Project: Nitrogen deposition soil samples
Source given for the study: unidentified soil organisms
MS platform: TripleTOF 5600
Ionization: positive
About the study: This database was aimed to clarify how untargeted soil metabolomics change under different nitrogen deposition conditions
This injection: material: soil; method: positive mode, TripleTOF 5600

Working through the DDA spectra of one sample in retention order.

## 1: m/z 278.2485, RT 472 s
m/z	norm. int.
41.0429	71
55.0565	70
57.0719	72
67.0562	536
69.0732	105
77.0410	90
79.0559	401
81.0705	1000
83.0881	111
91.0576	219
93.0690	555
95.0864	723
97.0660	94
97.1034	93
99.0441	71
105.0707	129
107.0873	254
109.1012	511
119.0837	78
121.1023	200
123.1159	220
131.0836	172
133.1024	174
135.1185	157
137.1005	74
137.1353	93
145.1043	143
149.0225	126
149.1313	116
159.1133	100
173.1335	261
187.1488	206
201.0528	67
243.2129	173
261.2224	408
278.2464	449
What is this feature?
Composition C18H32NO+; not identified further.
Peaks: m/z 79.0559 C6H7+; m/z 81.0705 C6H9+; m/z 93.0690 C7H9+; m/z 95.0864 C7H11+; m/z 97.0660 C6H9O+; m/z 105.0707 C8H9+; m/z 107.0873 C8H11+; m/z 109.1012 C8H13+; m/z 121.1023 C9H13+; m/z 123.1159 C9H15+; m/z 133.1024 C10H13+; m/z 135.1185 C10H15+; m/z 149.1313 C11H17+; m/z 243.2129 C18H27+ (loss of H2O + NH3); m/z 261.2224 C18H29O+ (loss of NH3); m/z 278.2464 C18H32NO+ precursor

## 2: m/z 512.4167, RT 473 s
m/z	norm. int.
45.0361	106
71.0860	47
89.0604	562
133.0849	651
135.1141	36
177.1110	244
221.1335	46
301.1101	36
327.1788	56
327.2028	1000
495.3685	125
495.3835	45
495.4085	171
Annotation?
Ion C26H58NO8+, likely [M+NH4]+ of C26H54O8; structure open. Class: Organooxygen compounds.
Structure candidates for C26H54O8 [M+NH4]+, most likely first: 0.30 Dodecylheptaglycol, CCCCCCCCCCCCOCCOCCOCCOCCOCCOCCOCCO; 0.05 CCCCCCCCCCC(C)OCCOCCOCCOCCOCCOCCOCCO (in silico); 0.65 something else
Peaks: m/z 71.0860 C5H11+; m/z 89.0604 C4H9O2+; m/z 133.0849 C6H13O3+; m/z 177.1110 C8H17O4+; m/z 327.2028 C14H31O8+

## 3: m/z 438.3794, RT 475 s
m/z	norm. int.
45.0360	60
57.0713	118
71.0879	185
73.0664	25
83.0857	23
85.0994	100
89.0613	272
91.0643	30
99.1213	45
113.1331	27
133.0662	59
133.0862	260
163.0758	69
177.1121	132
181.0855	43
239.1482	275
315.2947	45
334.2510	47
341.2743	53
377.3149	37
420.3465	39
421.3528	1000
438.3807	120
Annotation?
Ion C23H52NO6+, likely [M+NH4]+ of C23H48O6; structure open. Class: Organooxygen compounds.
Structure candidates for C23H48O6 [M+NH4]+, most likely first: 0.13 2-[2-[2-[2-(2-tridecoxyethoxy)ethoxy]ethoxy]ethoxy]ethanol, CCCCCCCCCCCCCOCCOCCOCCOCCOCCO; 0.09 CC(C)CCCCCCCCCCOCCOCCOCCOCCOCCO; 0.03 CCCCCCCCCCC(C)COCCOCCOCCOCCOCCO (in silico); 0.75 something else
Peaks: m/z 57.0713 C4H9+; m/z 133.0662 C9H9O+; m/z 239.1482 C10H23O6+; m/z 421.3528 C23H49O6+ (loss of NH3); m/z 438.3807 C23H52NO6+ precursor

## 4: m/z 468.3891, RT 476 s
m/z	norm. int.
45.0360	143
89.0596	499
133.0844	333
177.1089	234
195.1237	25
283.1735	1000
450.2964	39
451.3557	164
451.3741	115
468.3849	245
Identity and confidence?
Ion C24H54NO7+, likely [M+NH4]+ of C24H50O7; structure open. Class: Organooxygen compounds.
Structure candidates for C24H50O7 [M+NH4]+, most likely first: 0.45 Hexaethylene glycol monododecyl ether, CCCCCCCCCCCCOCCOCCOCCOCCOCCOCCO; 0.04 CCCCCCCCCCC(C)OCCOCCOCCOCCOCCOCCO (in silico); 0.03 CCCCCCCC(CCCC)OCCOCCOCCOCCOCCOCCO; 0.48 something else
Peaks: m/z 283.1735 C12H27O7+

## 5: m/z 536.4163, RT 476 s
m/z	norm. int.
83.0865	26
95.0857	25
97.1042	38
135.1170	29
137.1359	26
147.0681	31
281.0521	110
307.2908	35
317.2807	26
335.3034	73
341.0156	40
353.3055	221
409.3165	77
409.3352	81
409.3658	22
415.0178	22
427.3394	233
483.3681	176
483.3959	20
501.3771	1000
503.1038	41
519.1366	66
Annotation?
Ion C28H58NO8+, likely [M+NH4]+ of C28H54O8; structure open. Class: Glycerolipids.
Structure candidates for C28H54O8 [M+NH4]+, most likely first: 0.15 O=C(CCCCCCCCCCCCCCCCCCCCC(=O)OCC(O)CO)OCC(O)CO (in silico); 0.05 O=C(CCCCCCCCCCCCCCCCCCCCC(=O)OC(CO)CO)OC(CO)CO (in silico); 0.05 CC(C)CCCCCCCCCCCCCCCC(CC(=O)OCC(O)CO)C(=O)OCC(O)CO; 0.75 something else
Peaks: m/z 409.3165 C21H45O7+; m/z 409.3352 C25H45O4+; m/z 427.3394 C25H47O5+; m/z 483.3681 C28H51O6+ (loss of 2 H2O + NH3); m/z 501.3771 C28H53O7+ (loss of H2O + NH3)

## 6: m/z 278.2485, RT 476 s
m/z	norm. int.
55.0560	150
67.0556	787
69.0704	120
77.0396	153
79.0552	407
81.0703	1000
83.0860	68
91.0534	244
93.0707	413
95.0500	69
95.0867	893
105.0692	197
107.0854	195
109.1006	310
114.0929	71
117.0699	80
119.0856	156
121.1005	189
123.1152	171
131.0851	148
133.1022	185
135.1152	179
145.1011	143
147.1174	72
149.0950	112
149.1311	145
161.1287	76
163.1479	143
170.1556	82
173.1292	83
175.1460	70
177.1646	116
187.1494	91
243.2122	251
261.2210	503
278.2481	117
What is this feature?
Composition C18H32NO+; not identified further. Class: Fatty Acyls.
Peaks: m/z 67.0556 C5H7+; m/z 69.0704 C5H9+; m/z 77.0396 C6H5+; m/z 79.0552 C6H7+; m/z 81.0703 C6H9+; m/z 83.0860 C6H11+; m/z 91.0534 C7H7+; m/z 93.0707 C7H9+; m/z 95.0500 C6H7O+; m/z 95.0867 C7H11+; m/z 105.0692 C8H9+; m/z 107.0854 C8H11+; m/z 109.1006 C8H13+; m/z 114.0929 C6H12NO+; m/z 117.0699 C9H9+; m/z 119.0856 C9H11+; m/z 121.1005 C9H13+; m/z 131.0851 C10H11+; m/z 133.1022 C10H13+; m/z 145.1011 C11H13+; m/z 147.1174 C11H15+; m/z 149.0950 C10H13O+; m/z 163.1479 C12H19+; m/z 170.1556 C10H20NO+; m/z 177.1646 C13H21+; m/z 243.2122 C18H27+ (loss of H2O + NH3); m/z 261.2210 C18H29O+ (loss of NH3); m/z 278.2481 C18H32NO+ precursor

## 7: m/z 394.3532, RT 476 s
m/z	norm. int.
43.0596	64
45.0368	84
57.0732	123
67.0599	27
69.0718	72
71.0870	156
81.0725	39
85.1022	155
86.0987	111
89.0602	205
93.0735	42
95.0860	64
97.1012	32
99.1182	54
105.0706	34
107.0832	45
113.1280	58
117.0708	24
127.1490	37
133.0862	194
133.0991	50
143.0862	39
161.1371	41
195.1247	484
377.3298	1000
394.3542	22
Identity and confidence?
Ion C21H48NO5+, likely [M+NH4]+ of C21H44O5; structure open. Class: Organooxygen compounds.
Structure candidates for C21H44O5 [M+NH4]+, most likely first: 0.21 2-[2-[2-(2-tridecoxyethoxy)ethoxy]ethoxy]ethanol, CCCCCCCCCCCCCOCCOCCOCCOCCO; 0.79 something else
Peaks: m/z 71.0870 C5H11+; m/z 85.1022 C6H13+; m/z 95.0860 C7H11+; m/z 99.1182 C7H15+; m/z 195.1247 C8H19O5+; m/z 377.3298 C21H45O5+ (loss of NH3); m/z 394.3542 C21H48NO5+ precursor

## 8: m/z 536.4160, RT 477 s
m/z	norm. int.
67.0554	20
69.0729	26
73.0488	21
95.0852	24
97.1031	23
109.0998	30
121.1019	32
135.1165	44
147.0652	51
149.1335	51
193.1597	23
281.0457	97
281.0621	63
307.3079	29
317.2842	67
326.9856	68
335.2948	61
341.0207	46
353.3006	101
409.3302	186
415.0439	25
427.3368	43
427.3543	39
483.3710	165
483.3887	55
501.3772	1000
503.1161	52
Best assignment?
Ion C28H58NO8+, likely [M+NH4]+ of C28H54O8; structure open. Class: Glycerolipids.
Structure candidates for C28H54O8 [M+NH4]+, most likely first: 0.15 O=C(CCCCCCCCCCCCCCCCCCCCC(=O)OCC(O)CO)OCC(O)CO (in silico); 0.05 O=C(CCCCCCCCCCCCCCCCCCCCC(=O)OC(CO)CO)OC(CO)CO (in silico); 0.05 CC(C)CCCCCCCCCCCCCCCC(CC(=O)OCC(O)CO)C(=O)OCC(O)CO; 0.75 something else
Peaks: m/z 135.1165 C10H15+; m/z 147.0652 C6H11O4+; m/z 149.1335 C11H17+; m/z 409.3302 C25H45O4+; m/z 483.3710 C28H51O6+ (loss of 2 H2O + NH3); m/z 501.3772 C28H53O7+ (loss of H2O + NH3)

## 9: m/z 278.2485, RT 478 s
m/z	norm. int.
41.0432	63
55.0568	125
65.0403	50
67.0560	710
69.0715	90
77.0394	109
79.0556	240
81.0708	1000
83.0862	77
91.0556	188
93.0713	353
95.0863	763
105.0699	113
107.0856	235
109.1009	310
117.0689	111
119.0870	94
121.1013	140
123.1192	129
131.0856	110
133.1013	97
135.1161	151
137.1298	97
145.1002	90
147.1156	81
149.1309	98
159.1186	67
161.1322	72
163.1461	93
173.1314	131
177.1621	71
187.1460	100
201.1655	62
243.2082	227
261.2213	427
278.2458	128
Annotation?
Composition C18H32NO+; not identified further. Class: Fatty Acyls.
Peaks: m/z 65.0403 C5H5+; m/z 69.0715 C5H9+; m/z 77.0394 C6H5+; m/z 79.0556 C6H7+; m/z 81.0708 C6H9+; m/z 83.0862 C6H11+; m/z 91.0556 C7H7+; m/z 93.0713 C7H9+; m/z 95.0863 C7H11+; m/z 105.0699 C8H9+; m/z 107.0856 C8H11+; m/z 109.1009 C8H13+; m/z 117.0689 C9H9+; m/z 119.0870 C9H11+; m/z 121.1013 C9H13+; m/z 131.0856 C10H11+; m/z 133.1013 C10H13+; m/z 135.1161 C10H15+; m/z 145.1002 C11H13+; m/z 147.1156 C11H15+; m/z 161.1322 C12H17+; m/z 201.1655 C15H21+ (loss of C3H11NO); m/z 261.2213 C18H29O+ (loss of NH3); m/z 278.2458 C18H32NO+ precursor

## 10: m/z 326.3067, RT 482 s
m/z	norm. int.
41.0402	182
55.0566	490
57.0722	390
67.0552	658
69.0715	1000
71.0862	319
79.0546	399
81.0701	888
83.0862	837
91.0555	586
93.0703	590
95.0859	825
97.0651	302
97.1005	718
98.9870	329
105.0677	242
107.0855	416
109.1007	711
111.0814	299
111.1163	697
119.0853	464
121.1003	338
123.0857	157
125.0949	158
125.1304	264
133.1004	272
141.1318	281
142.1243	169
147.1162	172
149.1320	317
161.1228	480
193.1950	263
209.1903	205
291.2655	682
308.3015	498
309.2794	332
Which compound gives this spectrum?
Composition C20H40NO2+; not identified further.
Peaks: m/z 41.0402 C3H5+; m/z 67.0552 C5H7+; m/z 69.0715 C5H9+; m/z 71.0862 C5H11+; m/z 79.0546 C6H7+; m/z 81.0701 C6H9+; m/z 83.0862 C6H11+; m/z 91.0555 C7H7+; m/z 93.0703 C7H9+; m/z 95.0859 C7H11+; m/z 97.0651 C6H9O+; m/z 97.1005 C7H13+; m/z 107.0855 C8H11+; m/z 109.1007 C8H13+; m/z 111.0814 C7H11O+; m/z 111.1163 C8H15+; m/z 119.0853 C9H11+; m/z 121.1003 C9H13+; m/z 125.0949 C8H13O+; m/z 133.1004 C10H13+; m/z 142.1243 C8H16NO+; m/z 147.1162 C11H15+; m/z 149.1320 C11H17+; m/z 193.1950 C14H25+; m/z 209.1903 C14H25O+; m/z 309.2794 C20H37O2+ (loss of NH3)

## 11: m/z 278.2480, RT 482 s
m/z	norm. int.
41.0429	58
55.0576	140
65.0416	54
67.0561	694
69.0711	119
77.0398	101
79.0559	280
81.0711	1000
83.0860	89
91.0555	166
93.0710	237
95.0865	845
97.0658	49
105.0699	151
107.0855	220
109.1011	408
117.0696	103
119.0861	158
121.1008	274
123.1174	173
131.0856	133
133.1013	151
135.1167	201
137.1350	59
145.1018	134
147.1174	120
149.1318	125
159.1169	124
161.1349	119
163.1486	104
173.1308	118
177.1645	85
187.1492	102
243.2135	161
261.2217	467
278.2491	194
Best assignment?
Composition C18H32NO+; not identified further. Class: Fatty Acyls.
Peaks: m/z 69.0711 C5H9+; m/z 77.0398 C6H5+; m/z 79.0559 C6H7+; m/z 81.0711 C6H9+; m/z 83.0860 C6H11+; m/z 91.0555 C7H7+; m/z 93.0710 C7H9+; m/z 95.0865 C7H11+; m/z 97.0658 C6H9O+; m/z 105.0699 C8H9+; m/z 107.0855 C8H11+; m/z 109.1011 C8H13+; m/z 117.0696 C9H9+; m/z 119.0861 C9H11+; m/z 121.1008 C9H13+; m/z 123.1174 C9H15+; m/z 131.0856 C10H11+; m/z 133.1013 C10H13+; m/z 135.1167 C10H15+; m/z 145.1018 C11H13+; m/z 147.1174 C11H15+; m/z 149.1318 C11H17+; m/z 163.1486 C12H19+; m/z 177.1645 C13H21+; m/z 243.2135 C18H27+ (loss of H2O + NH3); m/z 261.2217 C18H29O+ (loss of NH3); m/z 278.2491 C18H32NO+ precursor

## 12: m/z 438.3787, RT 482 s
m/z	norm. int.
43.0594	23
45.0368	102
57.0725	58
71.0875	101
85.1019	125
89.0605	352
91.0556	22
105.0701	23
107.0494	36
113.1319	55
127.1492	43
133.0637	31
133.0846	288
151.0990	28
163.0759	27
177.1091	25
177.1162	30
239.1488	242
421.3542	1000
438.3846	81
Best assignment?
Ion C23H52NO6+, likely [M+NH4]+ of C23H48O6; structure open. Class: Organooxygen compounds.
Structure candidates for C23H48O6 [M+NH4]+, most likely first: 0.13 2-[2-[2-[2-(2-tridecoxyethoxy)ethoxy]ethoxy]ethoxy]ethanol, CCCCCCCCCCCCCOCCOCCOCCOCCOCCO; 0.09 CC(C)CCCCCCCCCCOCCOCCOCCOCCOCCO; 0.03 CCCCCCCCCCC(C)COCCOCCOCCOCCOCCO (in silico); 0.75 something else
Peaks: m/z 85.1019 C6H13+; m/z 113.1319 C8H17+; m/z 127.1492 C9H19+; m/z 239.1488 C10H23O6+; m/z 421.3542 C23H49O6+ (loss of NH3); m/z 438.3846 C23H52NO6+ precursor
